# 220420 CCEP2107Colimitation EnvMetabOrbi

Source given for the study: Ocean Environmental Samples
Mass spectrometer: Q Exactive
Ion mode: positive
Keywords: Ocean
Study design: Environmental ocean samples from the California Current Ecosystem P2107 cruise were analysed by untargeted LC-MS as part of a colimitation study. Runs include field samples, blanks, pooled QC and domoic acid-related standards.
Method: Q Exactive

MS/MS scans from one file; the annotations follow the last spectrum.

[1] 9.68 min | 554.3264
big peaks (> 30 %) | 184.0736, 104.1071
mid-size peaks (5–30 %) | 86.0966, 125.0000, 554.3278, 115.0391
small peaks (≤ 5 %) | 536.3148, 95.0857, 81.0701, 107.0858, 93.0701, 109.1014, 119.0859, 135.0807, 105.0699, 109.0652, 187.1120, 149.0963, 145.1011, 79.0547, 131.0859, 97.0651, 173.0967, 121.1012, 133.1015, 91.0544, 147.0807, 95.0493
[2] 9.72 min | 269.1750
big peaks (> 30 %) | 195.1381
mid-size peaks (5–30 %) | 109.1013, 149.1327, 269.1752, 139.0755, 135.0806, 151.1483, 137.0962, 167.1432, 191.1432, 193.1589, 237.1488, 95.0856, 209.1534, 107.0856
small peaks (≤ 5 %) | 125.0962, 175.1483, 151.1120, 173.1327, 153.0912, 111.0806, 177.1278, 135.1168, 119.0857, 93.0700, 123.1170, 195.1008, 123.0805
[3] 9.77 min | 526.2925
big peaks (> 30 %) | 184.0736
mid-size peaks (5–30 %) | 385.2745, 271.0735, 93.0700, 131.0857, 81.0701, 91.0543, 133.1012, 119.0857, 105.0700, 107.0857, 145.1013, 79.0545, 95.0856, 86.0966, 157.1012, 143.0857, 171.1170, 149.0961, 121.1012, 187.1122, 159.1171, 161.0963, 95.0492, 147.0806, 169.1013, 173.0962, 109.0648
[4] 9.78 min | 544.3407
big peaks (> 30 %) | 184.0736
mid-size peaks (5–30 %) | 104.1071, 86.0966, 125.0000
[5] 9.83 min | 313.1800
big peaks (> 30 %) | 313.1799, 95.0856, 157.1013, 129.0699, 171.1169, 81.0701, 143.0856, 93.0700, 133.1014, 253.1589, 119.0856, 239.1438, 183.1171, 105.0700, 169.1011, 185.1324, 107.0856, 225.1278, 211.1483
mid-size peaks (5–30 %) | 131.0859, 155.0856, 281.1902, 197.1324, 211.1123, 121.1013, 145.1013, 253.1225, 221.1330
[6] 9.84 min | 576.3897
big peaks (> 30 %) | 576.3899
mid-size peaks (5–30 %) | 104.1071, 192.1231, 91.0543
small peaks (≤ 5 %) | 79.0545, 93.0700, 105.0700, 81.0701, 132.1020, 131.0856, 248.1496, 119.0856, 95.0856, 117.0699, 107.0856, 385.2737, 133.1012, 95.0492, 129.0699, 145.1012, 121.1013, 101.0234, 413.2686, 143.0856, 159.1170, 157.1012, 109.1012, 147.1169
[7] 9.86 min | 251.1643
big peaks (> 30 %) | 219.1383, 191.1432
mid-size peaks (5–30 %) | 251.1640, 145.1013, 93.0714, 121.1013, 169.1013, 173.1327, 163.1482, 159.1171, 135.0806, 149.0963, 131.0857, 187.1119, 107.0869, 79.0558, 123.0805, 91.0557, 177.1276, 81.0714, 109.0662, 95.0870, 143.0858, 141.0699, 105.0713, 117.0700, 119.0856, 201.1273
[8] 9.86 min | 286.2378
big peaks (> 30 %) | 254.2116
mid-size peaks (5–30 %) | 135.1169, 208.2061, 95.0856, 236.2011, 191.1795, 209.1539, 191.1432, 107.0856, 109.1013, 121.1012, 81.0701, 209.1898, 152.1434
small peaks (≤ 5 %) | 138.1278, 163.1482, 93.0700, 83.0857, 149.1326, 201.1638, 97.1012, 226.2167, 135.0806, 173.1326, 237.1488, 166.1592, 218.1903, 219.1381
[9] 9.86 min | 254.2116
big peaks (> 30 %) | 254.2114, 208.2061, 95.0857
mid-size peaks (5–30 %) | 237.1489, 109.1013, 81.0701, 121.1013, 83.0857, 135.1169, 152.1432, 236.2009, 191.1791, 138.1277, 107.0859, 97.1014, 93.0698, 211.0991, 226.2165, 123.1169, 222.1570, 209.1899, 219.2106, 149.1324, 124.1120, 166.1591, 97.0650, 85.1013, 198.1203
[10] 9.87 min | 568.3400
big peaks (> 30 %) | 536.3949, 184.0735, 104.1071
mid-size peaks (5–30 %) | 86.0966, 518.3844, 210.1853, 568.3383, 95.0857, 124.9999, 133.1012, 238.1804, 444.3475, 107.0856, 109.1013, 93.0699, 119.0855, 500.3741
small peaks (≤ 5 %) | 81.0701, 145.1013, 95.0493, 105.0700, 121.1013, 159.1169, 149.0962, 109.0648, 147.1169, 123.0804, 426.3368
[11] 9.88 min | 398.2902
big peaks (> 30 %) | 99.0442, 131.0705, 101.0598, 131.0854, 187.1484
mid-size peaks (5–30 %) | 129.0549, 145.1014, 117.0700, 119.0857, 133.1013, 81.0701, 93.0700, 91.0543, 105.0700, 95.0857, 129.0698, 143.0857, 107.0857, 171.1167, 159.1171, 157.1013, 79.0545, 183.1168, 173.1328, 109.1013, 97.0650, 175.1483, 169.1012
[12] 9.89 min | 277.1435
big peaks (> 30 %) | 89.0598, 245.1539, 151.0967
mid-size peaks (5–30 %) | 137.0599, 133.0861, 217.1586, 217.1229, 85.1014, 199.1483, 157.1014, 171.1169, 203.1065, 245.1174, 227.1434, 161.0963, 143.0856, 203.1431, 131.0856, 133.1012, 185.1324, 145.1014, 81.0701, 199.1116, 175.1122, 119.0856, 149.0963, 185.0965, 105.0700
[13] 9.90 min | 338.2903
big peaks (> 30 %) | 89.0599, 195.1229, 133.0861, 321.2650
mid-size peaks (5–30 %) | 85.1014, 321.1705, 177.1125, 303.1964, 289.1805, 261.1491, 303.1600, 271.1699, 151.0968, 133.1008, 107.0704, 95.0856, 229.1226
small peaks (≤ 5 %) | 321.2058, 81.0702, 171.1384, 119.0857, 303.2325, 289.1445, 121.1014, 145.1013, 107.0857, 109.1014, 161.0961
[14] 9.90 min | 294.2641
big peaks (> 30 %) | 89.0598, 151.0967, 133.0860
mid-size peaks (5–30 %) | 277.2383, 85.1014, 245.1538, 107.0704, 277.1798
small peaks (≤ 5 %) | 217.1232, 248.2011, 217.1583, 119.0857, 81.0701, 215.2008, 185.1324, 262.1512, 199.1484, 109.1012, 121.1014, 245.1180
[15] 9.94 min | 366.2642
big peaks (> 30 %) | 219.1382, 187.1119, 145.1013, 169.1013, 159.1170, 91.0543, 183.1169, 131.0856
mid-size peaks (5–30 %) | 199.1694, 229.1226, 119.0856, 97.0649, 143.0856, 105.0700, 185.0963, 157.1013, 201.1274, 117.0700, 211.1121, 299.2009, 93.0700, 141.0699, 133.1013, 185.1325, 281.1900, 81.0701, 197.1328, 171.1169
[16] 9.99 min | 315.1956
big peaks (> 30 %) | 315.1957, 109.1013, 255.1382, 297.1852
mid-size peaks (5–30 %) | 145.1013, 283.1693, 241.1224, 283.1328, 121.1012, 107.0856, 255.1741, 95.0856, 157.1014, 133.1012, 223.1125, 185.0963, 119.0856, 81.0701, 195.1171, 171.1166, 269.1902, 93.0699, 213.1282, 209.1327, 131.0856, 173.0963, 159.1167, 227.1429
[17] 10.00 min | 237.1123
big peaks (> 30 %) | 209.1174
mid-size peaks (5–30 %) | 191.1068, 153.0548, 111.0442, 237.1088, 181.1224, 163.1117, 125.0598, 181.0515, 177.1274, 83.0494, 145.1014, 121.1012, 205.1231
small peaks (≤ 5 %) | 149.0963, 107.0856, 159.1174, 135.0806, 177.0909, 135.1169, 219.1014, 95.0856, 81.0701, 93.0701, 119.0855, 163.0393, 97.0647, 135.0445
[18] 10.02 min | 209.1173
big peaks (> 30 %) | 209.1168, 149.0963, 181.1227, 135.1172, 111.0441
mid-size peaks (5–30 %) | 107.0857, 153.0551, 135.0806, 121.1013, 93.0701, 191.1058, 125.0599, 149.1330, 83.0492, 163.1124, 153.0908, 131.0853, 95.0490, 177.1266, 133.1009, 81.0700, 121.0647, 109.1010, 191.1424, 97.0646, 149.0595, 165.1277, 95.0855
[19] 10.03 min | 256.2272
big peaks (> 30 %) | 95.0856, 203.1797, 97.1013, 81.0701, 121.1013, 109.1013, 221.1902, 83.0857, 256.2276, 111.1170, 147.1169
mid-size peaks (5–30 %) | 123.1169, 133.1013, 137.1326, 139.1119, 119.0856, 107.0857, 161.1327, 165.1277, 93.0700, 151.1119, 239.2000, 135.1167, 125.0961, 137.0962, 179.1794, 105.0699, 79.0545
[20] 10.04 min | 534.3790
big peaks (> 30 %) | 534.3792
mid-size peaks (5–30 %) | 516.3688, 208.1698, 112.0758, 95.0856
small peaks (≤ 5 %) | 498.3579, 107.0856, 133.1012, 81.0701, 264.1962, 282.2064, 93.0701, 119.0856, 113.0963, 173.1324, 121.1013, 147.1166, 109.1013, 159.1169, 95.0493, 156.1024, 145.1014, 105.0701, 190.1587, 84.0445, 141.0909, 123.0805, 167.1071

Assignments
1 (554.3264): LPC 21:6, C29H48NO7P, [M+H]+; lysophosphatidylcholine by its class-specific fragments.
Peak formulas, by exact mass: 554.3278: C29H49NO7P+ precursor | 536.3148: C29H47NO6P+ | 184.0736: C5H15NO4P+ | 125.0000: C2H6O4P+ | 115.0391: C5H7O3+ | 107.0858: C8H11+ | 104.1071: C5H14NO+ | 95.0857: C7H11+ | 93.0701: C7H9+ | 86.0966: C5H12N+ | 81.0701: C6H9+
2 (269.1750): Ion formula C15H25O4+; adduct and structure open. Possibly formed in the source. Estimated probability 1.00.
Peak formulas, by exact mass: 269.1752: C15H25O4+ precursor | 237.1488: C14H21O3+ | 209.1534: C13H21O2+ | 195.1381: C12H19O2+ | 193.1589: C13H21O+ | 191.1432: C13H19O+ | 175.1483: C13H19+ | 167.1432: C11H19O+ | 151.1483: C11H19+ | 149.1327: C11H17+ | 139.0755: C8H11O2+ | 137.0962: C9H13O+ | 135.0806: C9H11O+ | 125.0962: C8H13O+ | 109.1013: C8H13+ | 107.0856: C8H11+ | 95.0856: C7H11+
3 (526.2925): Ion formula C27H45NO7P+; adduct and structure open. Likely class: Glycerophospholipids. Estimated probability 0.99.
Peak formulas, by exact mass: 385.2745: C25H37O3+ | 271.0735: C12H16O5P+ | 187.1122: C13H15O+ | 184.0736: C5H15NO4P+ | 173.0962: C12H13O+ | 171.1170: C13H15+ | 169.1013: C13H13+ | 161.0963: C11H13O+ | 159.1171: C12H15+ | 157.1012: C12H13+ | 149.0961: C10H13O+ | 147.0806: C10H11O+ | 145.1013: C11H13+ | 143.0857: C11H11+ | 133.1012: C10H13+ | 131.0857: C10H11+ | 121.1012: C9H13+ | 119.0857: C9H11+ | 109.0648: C7H9O+ | 107.0857: C8H11+ | 105.0700: C8H9+ | 95.0856: C7H11+ | 95.0492: C6H7O+ | 93.0700: C7H9+ | 91.0543: C7H7+ | 86.0966: C5H12N+ | 81.0701: C6H9+ | 79.0545: C6H7+
4 (544.3407): LPC 20:4, C28H50NO7P, [M+H]+; lysophosphatidylcholine by its class-specific fragments.
Peak formulas, by exact mass: 184.0736: C5H15NO4P+ | 125.0000: C2H6O4P+ | 104.1071: C5H14NO+ | 86.0966: C5H12N+
5 (313.1800): Ion formula C20H25O3+; adduct and structure open. Estimated probability 1.00.
Peak formulas, by exact mass: 313.1799: C20H25O3+ precursor | 253.1589: C18H21O+ | 253.1225: C17H17O2+ | 239.1438: C17H19O+ | 225.1278: C16H17O+ | 221.1330: C17H17+ | 211.1483: C16H19+ | 211.1123: C15H15O+ | 197.1324: C15H17+ | 185.1324: C14H17+ | 183.1171: C14H15+ | 171.1169: C13H15+ | 169.1011: C13H13+ | 157.1013: C12H13+ | 155.0856: C12H11+ | 145.1013: C11H13+ | 143.0856: C11H11+ | 133.1014: C10H13+ | 131.0859: C10H11+ | 129.0699: C10H9+ | 121.1013: C9H13+ | 119.0856: C9H11+ | 107.0856: C8H11+ | 105.0700: C8H9+ | 95.0856: C7H11+ | 93.0700: C7H9+ | 81.0701: C6H9+
6 (576.3897): Ion formula C33H54NO7+; adduct and structure open. Estimated probability 0.99.
Peak formulas, by exact mass: 576.3899: C33H54NO7+ precursor | 413.2686: C26H37O4+ | 385.2737: C25H37O3+ | 248.1496: C11H22NO5+ | 192.1231: C8H18NO4+ | 159.1170: C12H15+ | 145.1012: C11H13+ | 143.0856: C11H11+ | 133.1012: C10H13+ | 132.1020: C6H14NO2+ | 131.0856: C10H11+ | 129.0699: C10H9+ | 121.1013: C9H13+ | 119.0856: C9H11+ | 117.0699: C9H9+ | 107.0856: C8H11+ | 105.0700: C8H9+ | 104.1071: C5H14NO+ | 101.0234: C4H5O3+ | 95.0856: C7H11+ | 95.0492: C6H7O+ | 93.0700: C7H9+ | 91.0543: C7H7+ | 81.0701: C6H9+ | 79.0545: C6H7+
7 (251.1643): Ion C15H23O3+, likely [M+H]+ of C15H22O3; structure open.
Peak formulas, by exact mass: 251.1640: C15H23O3+ precursor | 219.1383: C14H19O2+ | 201.1273: C14H17O+ | 191.1432: C13H19O+ | 187.1119: C13H15O+ | 177.1276: C12H17O+ | 173.1327: C13H17+ | 169.1013: C13H13+ | 163.1482: C12H19+ | 159.1171: C12H15+ | 149.0963: C10H13O+ | 145.1013: C11H13+ | 135.0806: C9H11O+ | 131.0857: C10H11+ | 123.0805: C8H11O+ | 121.1013: C9H13+ | 119.0856: C9H11+ | 117.0700: C9H9+
8 (286.2378): Ion C16H32NO3+, likely [M+H]+ of C16H31NO3; structure open. Estimated probability 0.98.
Peak formulas, by exact mass: 254.2116: C15H28NO2+ | 236.2011: C15H26NO+ | 209.1898: C14H25O+ | 209.1539: C13H21O2+ | 208.2061: C14H26N+ | 191.1795: C14H23+ | 191.1432: C13H19O+ | 152.1434: C10H18N+ | 138.1278: C9H16N+ | 135.1169: C10H15+ | 121.1012: C9H13+ | 109.1013: C8H13+ | 107.0856: C8H11+ | 95.0856: C7H11+ | 93.0700: C7H9+ | 83.0857: C6H11+ | 81.0701: C6H9+
9 (254.2116): Ion formula C15H28NO2+; adduct and structure open.
Peak formulas, by exact mass: 254.2114: C15H28NO2+ precursor | 236.2009: C15H26NO+ | 226.2165: C14H28NO+ | 209.1899: C14H25O+ | 208.2061: C14H26N+ | 191.1791: C14H23+ | 166.1591: C11H20N+ | 152.1432: C10H18N+ | 149.1324: C11H17+ | 138.1277: C9H16N+ | 135.1169: C10H15+ | 124.1120: C8H14N+ | 123.1169: C9H15+ | 121.1013: C9H13+ | 109.1013: C8H13+ | 107.0859: C8H11+ | 97.1014: C7H13+ | 97.0650: C6H9O+ | 95.0857: C7H11+ | 93.0698: C7H9+ | 85.1013: C6H13+ | 83.0857: C6H11+ | 81.0701: C6H9+
10 (568.3400): Lipid: LPC 22:6 (C30H50NO7P, [M+H]+).
Peak formulas, by exact mass: 568.3383: C30H51NO7P+ precursor | 444.3475: C28H46NO3+ | 238.1804: C14H24NO2+ | 210.1853: C13H24NO+ | 184.0735: C5H15NO4P+ | 159.1169: C12H15+ | 145.1013: C11H13+ | 133.1012: C10H13+ | 124.9999: C2H6O4P+ | 121.1013: C9H13+ | 119.0855: C9H11+ | 109.1013: C8H13+ | 107.0856: C8H11+ | 105.0700: C8H9+ | 104.1071: C5H14NO+ | 95.0857: C7H11+ | 95.0493: C6H7O+ | 93.0699: C7H9+ | 86.0966: C5H12N+ | 81.0701: C6H9+
11 (398.2902): Ion formula C22H40NO5+; adduct and structure open. Likely class: Fatty Acyls. Estimated probability 1.00.
Peak formulas, by exact mass: 187.1484: C14H19+ | 183.1168: C14H15+ | 175.1483: C13H19+ | 173.1328: C13H17+ | 171.1167: C13H15+ | 169.1012: C13H13+ | 159.1171: C12H15+ | 157.1013: C12H13+ | 145.1014: C11H13+ | 143.0857: C11H11+ | 133.1013: C10H13+ | 131.0854: C10H11+ | 131.0705: C6H11O3+ | 129.0698: C10H9+ | 129.0549: C6H9O3+ | 119.0857: C9H11+ | 117.0700: C9H9+ | 109.1013: C8H13+ | 107.0857: C8H11+ | 105.0700: C8H9+ | 101.0598: C5H9O2+ | 99.0442: C5H7O2+ | 97.0650: C6H9O+ | 95.0857: C7H11+ | 93.0700: C7H9+ | 91.0543: C7H7+ | 81.0701: C6H9+ | 79.0545: C6H7+
12 (277.1435): Ion formula C16H21O4+; adduct and structure open. Estimated probability 0.99.
Peak formulas, by exact mass: 245.1174: C15H17O3+ | 217.1229: C14H17O2+ | 203.1431: C14H19O+ | 203.1065: C13H15O2+ | 199.1483: C15H19+ | 199.1116: C14H15O+ | 185.1324: C14H17+ | 185.0965: C13H13O+ | 175.1122: C12H15O+ | 171.1169: C13H15+ | 161.0963: C11H13O+ | 157.1014: C12H13+ | 151.0967: C6H15O4+ | 149.0963: C10H13O+ | 145.1014: C11H13+ | 143.0856: C11H11+ | 137.0599: C8H9O2+ | 133.1012: C10H13+ | 131.0856: C10H11+ | 119.0856: C9H11+ | 105.0700: C8H9+ | 85.1014: C6H13+ | 81.0701: C6H9+
13 (338.2903): Ion C17H40NO5+, likely [M+NH4]+ of C17H36O5; structure open. Likely class: Organooxygen compounds. Estimated probability 0.95.
Chance of each structure for C17H36O5 [M+NH4]+: 2-[2-[2-(2-nonoxyethoxy)ethoxy]ethoxy]ethanol, CCCCCCCCCOCCOCCOCCOCCO: 34% | 2-[2-[2-[2-(7-methyloctoxy)ethoxy]ethoxy]ethoxy]ethanol, CC(C)CCCCCCOCCOCCOCCOCCO: 6% | none of these: 60%
Peak formulas, by exact mass: 195.1229: C8H19O5+ | 171.1384: C10H19O2+ | 151.0968: C6H15O4+ | 145.1013: C11H13+ | 133.1008: C10H13+ | 121.1014: C9H13+ | 119.0857: C9H11+ | 109.1014: C8H13+ | 107.0857: C8H11+ | 107.0704: C4H11O3+ | 95.0856: C7H11+ | 85.1014: C6H13+ | 81.0702: C6H9+
14 (294.2641): Ion C15H36NO4+, likely [M+NH4]+ of C15H32O4; structure open. Likely class: Organooxygen compounds. Estimated probability 0.97.
Chance of each structure for C15H32O4 [M+NH4]+: 2-[2-(2-nonoxyethoxy)ethoxy]ethanol, CCCCCCCCCOCCOCCOCCO: 45% | 2-[2-[2-(7-methyloctoxy)ethoxy]ethoxy]ethanol, CC(C)CCCCCCOCCOCCOCCO: 4% | none of these: 51%
Peak formulas, by exact mass: 277.2383: C15H33O4+ | 151.0967: C6H15O4+ | 107.0704: C4H11O3+ | 85.1014: C6H13+
15 (366.2642): Ion C21H36NO4+, likely [M+NH4]+ of C21H32O4; structure open. Estimated probability 0.97.
Peak formulas, by exact mass: 299.2009: C20H27O2+ | 281.1900: C20H25O+ | 219.1382: C14H19O2+ | 201.1274: C14H17O+ | 199.1694: C12H23O2+ | 197.1328: C15H17+ | 187.1119: C13H15O+ | 185.1325: C14H17+ | 185.0963: C13H13O+ | 183.1169: C14H15+ | 171.1169: C13H15+ | 169.1013: C13H13+ | 159.1170: C12H15+ | 157.1013: C12H13+ | 145.1013: C11H13+ | 143.0856: C11H11+ | 141.0699: C11H9+ | 133.1013: C10H13+ | 131.0856: C10H11+ | 119.0856: C9H11+ | 117.0700: C9H9+ | 105.0700: C8H9+ | 97.0649: C6H9O+ | 93.0700: C7H9+ | 91.0543: C7H7+ | 81.0701: C6H9+
16 (315.1956): Ion formula C20H27O3+; adduct and structure open. Estimated probability 1.00.
Peak formulas, by exact mass: 315.1957: C20H27O3+ precursor | 297.1852: C20H25O2+ | 283.1693: C19H23O2+ | 269.1902: C19H25O+ | 255.1741: C18H23O+ | 255.1382: C17H19O2+ | 241.1224: C16H17O2+ | 227.1429: C16H19O+ | 213.1282: C15H17O+ | 209.1327: C16H17+ | 195.1171: C15H15+ | 185.0963: C13H13O+ | 173.0963: C12H13O+ | 171.1166: C13H15+ | 159.1167: C12H15+ | 157.1014: C12H13+ | 145.1013: C11H13+ | 133.1012: C10H13+ | 131.0856: C10H11+ | 121.1012: C9H13+ | 119.0856: C9H11+ | 109.1013: C8H13+ | 107.0856: C8H11+ | 95.0856: C7H11+ | 93.0699: C7H9+ | 81.0701: C6H9+
17 (237.1123): Ion formula C13H17O4+; adduct and structure open. Estimated probability 0.99.
Peak formulas, by exact mass: 209.1174: C12H17O3+ | 191.1068: C12H15O2+ | 181.1224: C11H17O2+ | 177.0909: C11H13O2+ | 163.1117: C11H15O+ | 159.1174: C12H15+ | 153.0548: C8H9O3+ | 149.0963: C10H13O+ | 145.1014: C11H13+ | 135.0806: C9H11O+ | 125.0598: C7H9O2+ | 121.1012: C9H13+ | 111.0442: C6H7O2+ | 107.0856: C8H11+ | 83.0494: C5H7O+
18 (209.1173): Ion formula C12H17O3+; adduct and structure open. Estimated probability 1.00.
Peak formulas, by exact mass: 209.1168: C12H17O3+ precursor | 181.1227: C11H17O2+ | 165.1277: C11H17O+ | 163.1124: C11H15O+ | 153.0908: C9H13O2+ | 153.0551: C8H9O3+ | 149.0963: C10H13O+ | 149.0595: C9H9O2+ | 135.1172: C10H15+ | 135.0806: C9H11O+ | 133.1009: C10H13+ | 131.0853: C10H11+ | 125.0599: C7H9O2+ | 121.1013: C9H13+ | 121.0647: C8H9O+ | 111.0441: C6H7O2+ | 109.1010: C8H13+ | 107.0857: C8H11+ | 97.0646: C6H9O+ | 95.0855: C7H11+ | 95.0490: C6H7O+ | 93.0701: C7H9+ | 83.0492: C5H7O+ | 81.0700: C6H9+
19 (256.2272): Ion formula C15H30NO2+; adduct and structure open.
Peak formulas, by exact mass: 256.2276: C15H30NO2+ precursor | 239.2000: C15H27O2+ | 221.1902: C15H25O+ | 203.1797: C15H23+ | 179.1794: C13H23+ | 161.1327: C12H17+ | 139.1119: C9H15O+ | 137.1326: C10H17+ | 137.0962: C9H13O+ | 135.1167: C10H15+ | 133.1013: C10H13+ | 125.0961: C8H13O+ | 123.1169: C9H15+ | 121.1013: C9H13+ | 119.0856: C9H11+ | 111.1170: C8H15+ | 109.1013: C8H13+ | 107.0857: C8H11+ | 105.0699: C8H9+ | 97.1013: C7H13+ | 95.0856: C7H11+ | 93.0700: C7H9+ | 83.0857: C6H11+ | 81.0701: C6H9+ | 79.0545: C6H7+
20 (534.3790): Ion formula C31H52NO6+; adduct and structure open. Estimated probability 0.97.
Peak formulas, by exact mass: 534.3792: C31H52NO6+ precursor | 516.3688: C31H50NO5+ | 498.3579: C31H48NO4+ | 282.2064: C16H28NO3+ | 264.1962: C16H26NO2+ | 208.1698: C13H22NO+ | 190.1587: C13H20N+ | 173.1324: C13H17+ | 167.1071: C10H15O2+ | 159.1169: C12H15+ | 156.1024: C8H14NO2+ | 147.1166: C11H15+ | 145.1014: C11H13+ | 141.0909: C8H13O2+ | 133.1012: C10H13+ | 123.0805: C8H11O+ | 121.1013: C9H13+ | 119.0856: C9H11+ | 113.0963: C7H13O+ | 112.0758: C6H10NO+ | 109.1013: C8H13+ | 107.0856: C8H11+ | 105.0701: C8H9+ | 95.0856: C7H11+ | 95.0493: C6H7O+ | 93.0701: C7H9+ | 84.0445: C4H6NO+ | 81.0701: C6H9+
